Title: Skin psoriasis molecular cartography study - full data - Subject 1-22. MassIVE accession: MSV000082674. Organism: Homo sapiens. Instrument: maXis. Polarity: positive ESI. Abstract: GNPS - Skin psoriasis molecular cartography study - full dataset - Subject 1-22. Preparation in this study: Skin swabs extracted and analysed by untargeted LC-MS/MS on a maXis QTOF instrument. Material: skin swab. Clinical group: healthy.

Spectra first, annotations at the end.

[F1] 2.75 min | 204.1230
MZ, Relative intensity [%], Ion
125.0051, 17, 
158.1171, 100, C8H16NO2+
180.0149, 13, 
185.0485, 14, 
186.1080, 37, 
204.1223, 85, C9H18NO4+ (precursor)
[F2] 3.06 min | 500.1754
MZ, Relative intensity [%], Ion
119.0032, 6, 
161.0617, 9, 
167.0702, 7, C9H11O3+
181.0496, 100, C9H9O4+
181.0949, 5, 
183.0494, 11, C5H11O7+
191.1364, 5, 
199.0618, 14, C12H9NO2+•
239.1309, 5, 
325.0918, 12, C15H17O8+
330.0687, 5, C9H16NO12+
343.0981, 15, 
344.0998, 8, C14H18NO9+
344.1151, 8, 
351.2965, 8, 
372.1579, 6, 
375.0569, 6, C14H15O12+
398.2227, 3, 
477.0275, 6, 
[F3] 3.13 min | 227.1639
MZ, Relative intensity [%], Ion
107.0114, 21, 
107.0859, 35, C8H11+
109.1010, 28, C8H13+
123.0873, 22, 
124.0842, 22, 
127.1122, 48, C8H15O+
149.1320, 27, C11H17+
153.9048, 7, 
181.9463, 13, 
186.9417, 7, 
186.9657, 15, 
190.0892, 20, 
191.1429, 32, C13H19O+
193.1231, 25, C12H17O2+
204.9602, 27, 
209.0715, 27, 
209.1537, 54, C13H21O2+
227.1638, 100, C13H23O3+ (precursor)
[F4] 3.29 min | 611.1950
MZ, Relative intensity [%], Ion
85.0266, 4, 
99.0423, 4, 
129.0537, 6, C6H9O3+
131.0715, 3, 
147.0626, 6, 
153.0174, 4, C7H5O4+
174.0611, 4, 
177.0564, 9, 
179.0424, 4, 
231.1005, 4, 
245.0412, 3, 
263.0495, 7, 
281.0647, 5, 
303.0857, 100, C16H15O6+
304.0883, 16, 
307.0827, 4, 
345.1024, 9, C11H21O12+
369.0992, 7, C20H17O7+
413.1208, 9, C22H21O8+
414.1227, 4, 
414.1699, 4, 
429.1174, 3, 
431.1331, 9, C22H23O9+
449.1418, 15, C22H25O10+
450.1522, 5, 
465.1347, 17, 
466.1476, 4, 
467.1367, 6, 
[F5] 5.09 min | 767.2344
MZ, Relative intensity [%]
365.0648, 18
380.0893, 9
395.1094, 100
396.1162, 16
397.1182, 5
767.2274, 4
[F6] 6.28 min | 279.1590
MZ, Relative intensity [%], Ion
107.0689, 3, 
149.0220, 100, C8H5O3+
150.0282, 12, 
205.0834, 44, 
233.1332, 3, 
263.0915, 3, 
279.1582, 8, C16H23O4+ (precursor)
[F7] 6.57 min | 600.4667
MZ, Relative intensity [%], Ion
85.1056, 2, 
89.0610, 3, 
105.0721, 2, 
115.1171, 2, 
125.0984, 3, 
126.1325, 2, 
133.0883, 3, 
134.0847, 3, 
155.1045, 2, 
177.1103, 9, 
191.1444, 2, 
221.1396, 6, C10H21O5+
271.2305, 3, C19H29N+•
283.1766, 3, C12H27O7+
293.2094, 4, C18H29O3+
301.2753, 4, C18H37O3+
302.2819, 4, 
363.3000, 3, 
389.3363, 2, 
415.2532, 3, C18H39O10+
415.3624, 3, 
426.3141, 2, 
445.2992, 3, 
535.2875, 3, 
575.7739, 3, 
583.4398, 18, C30H63O10+
584.4386, 5, C29H62NO10+
600.4684, 100, C30H66NO10+ (precursor)
[F8] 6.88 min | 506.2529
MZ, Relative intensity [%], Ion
91.0534, 5, C7H7+
101.0252, 4, 
103.0588, 4, 
105.0689, 100, C8H9+
106.0744, 12, 
122.0607, 6, 
123.0777, 4, 
133.0860, 4, 
183.2057, 6, 
191.1053, 5, C12H15O2+
193.0891, 7, 
209.1286, 5, 
215.1087, 6, 
239.0947, 6, 
249.1141, 42, C17H15NO+•
250.1225, 5, C17H16NO+
259.1634, 4, 
265.1205, 4, 
266.1241, 6, 
293.0986, 5, 
369.1674, 8, C22H25O5+
370.1718, 5, 
384.1558, 5, 
405.1423, 5, 
489.2259, 55, C30H33O6+
490.2303, 24, 
491.2335, 4, 
503.3387, 5, 
[F9] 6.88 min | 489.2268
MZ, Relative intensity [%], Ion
91.0540, 7, C7H7+
95.0857, 8, C7H11+
105.0699, 100, C8H9+
106.0770, 8, 
119.0513, 11, 
121.0662, 4, 
133.1003, 7, C10H13+
157.1036, 7, 
203.1256, 5, 
204.1028, 7, 
215.1832, 6, 
249.0287, 6, 
249.1112, 4, C14H17O4+
249.1643, 6, C19H21+
255.1202, 3, 
293.1046, 6, 
293.7892, 8, 
297.2313, 6, 
307.1469, 5, C24H19+
369.1673, 10, C22H25O5+
433.1474, 4, 
487.3596, 12, 
489.2303, 11, C30H33O6+ (precursor)
[F10] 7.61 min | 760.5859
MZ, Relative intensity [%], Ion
184.0734, 100, C5H15NO4P+
185.0749, 6, 
760.5873, 33, 

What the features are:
F1 (204.1230): Ion formula C9H18NO4+; adduct and structure open. Likely class: Carboxylic acids and derivatives.
F2 (500.1754): Ion C22H30NO12+, likely [M+NH4]+ of C22H26O12; structure open. Likely class: Tannins.
Structure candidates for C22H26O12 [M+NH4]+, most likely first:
4-Hydroxy-2-methoxyphenol 1-O-(6-O-syringoyl)glucoside, COc1cc(O)ccc1OC1OC(COC(=O)c2cc(OC)c(O)c(OC)c2)C(O)C(O)C1O 0.23
COc1cc(OC2OC(COC(=O)c3cc(OC)c(O)c(OC)c3)C(O)C(O)C2O)ccc1O 0.12
none of these 0.65
F3 (227.1639): Ion formula C13H23O3+; adduct and structure open.
Structure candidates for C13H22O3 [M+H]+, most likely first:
CC12CCC(O1)C(C)(C)C2CCCC(=O)O 0.05
3-(1-Hydroxyoctyl)-5-methyl-2(5H)-furanone, CCCCCCCC(O)C1=CC(C)OC1=O 0.04
CC12CCC(C)(C(CC(=O)O)C1O)C2(C)C 0.03
none of these 0.88
F4 (611.1950): C28H34O15, [M+H]+: Hesperidin or an isomer (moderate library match). COc1ccc(C2CC(=O)c3c(O)cc(OC4OC(COC5OC(C)C(O)C(O)C5O)C(O)C(O)C4O)cc3O2)cc1O Could also be Neohesperidin (COc1ccc(C2CC(=O)c3c(O)cc(OC4OC(CO)C(O)C(O)C4OC4OC(C)C(O)C(O)C4O)cc3O2)cc1O). Belongs to Phenylpropanoids and polyketides > Flavonoids.
F5 (767.2344): Ion formula C40H40NaO14+; adduct and structure open. Likely class: Flavonoids.
F6 (279.1590): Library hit: Dibutyl phthalate; C16H22O4; [M+H]+; CCCCOC(=O)c1ccccc1C(=O)OCCCC. Ambiguous: Diisobutyl phthalate (CC(C)COC(=O)c1ccccc1C(=O)OCC(C)C) fits too. Compound class: Benzene and substituted derivatives.
F7 (600.4667): Ion formula C30H66NO10+; adduct and structure open.
F8 (506.2529): Ion formula C30H36NO6+; adduct and structure open.
F9 (489.2268): Ion formula C30H33O6+; adduct and structure open. Another ion of the same compound would help confirm this.
F10 (760.5859): phosphatidylcholine; PC 34:1; C42H82NO8P; [M+H]+.
